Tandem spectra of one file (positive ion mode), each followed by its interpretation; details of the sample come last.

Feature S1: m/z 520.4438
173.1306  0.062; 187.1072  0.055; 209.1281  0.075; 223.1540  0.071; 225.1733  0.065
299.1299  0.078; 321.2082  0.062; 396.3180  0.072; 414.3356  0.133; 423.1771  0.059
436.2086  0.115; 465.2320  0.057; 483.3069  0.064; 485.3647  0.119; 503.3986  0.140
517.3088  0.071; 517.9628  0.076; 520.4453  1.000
Unknown. tR 267 s.

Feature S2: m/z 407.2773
145.0992  0.082 (C11H13+); 147.1151  0.073 (C11H15+); 197.1321  0.084 (C15H17+); 211.1445  0.158 (C16H19+ loss of C8H20O5); 252.1823  0.090
270.1975  0.095; 317.2245  0.066 (C24H29+ loss of H10O5); 335.2349  0.215 (C24H31O+ loss of H8O4); 351.2259  0.106; 353.2453  0.765 (C24H33O2+ loss of 3 H2O)
354.2492  0.174; 369.2385  0.141; 371.2540  1.000 (C24H35O3+ loss of 2 H2O); 372.2612  0.215; 387.2498  0.110
389.2668  0.343 (C24H37O4+ loss of H2O); 390.2692  0.112; 405.2625  0.189
The ion is C24H39O5+. Class: Steroids and steroid derivatives. tR 268 s.

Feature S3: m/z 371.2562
95.0833  0.130 (C7H11+); 133.1000  0.058 (C10H13+); 173.1310  0.070 (C13H17+ loss of C11H18O3); 175.1061  0.085; 211.1443  0.150 (C16H19+ loss of C8H16O3)
213.1616  0.079 (C16H21+ loss of C8H14O3); 259.1714  0.057; 270.1958  0.102; 325.2451  0.062; 335.2317  0.245 (C24H31O+ loss of 2 H2O)
336.2387  0.058; 343.2639  0.075; 353.2451  0.644 (C24H33O2+ loss of H2O); 354.2482  0.225; 355.2598  0.478
356.2665  0.116; 369.2444  0.092; 371.2570  1.000 (C24H35O3+ (precursor))
The ion is C24H35O3+. Possibly formed in the source. tR 268 s.

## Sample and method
Sample origin: Mus musculus
Mass spectrometer: maXis
Preparation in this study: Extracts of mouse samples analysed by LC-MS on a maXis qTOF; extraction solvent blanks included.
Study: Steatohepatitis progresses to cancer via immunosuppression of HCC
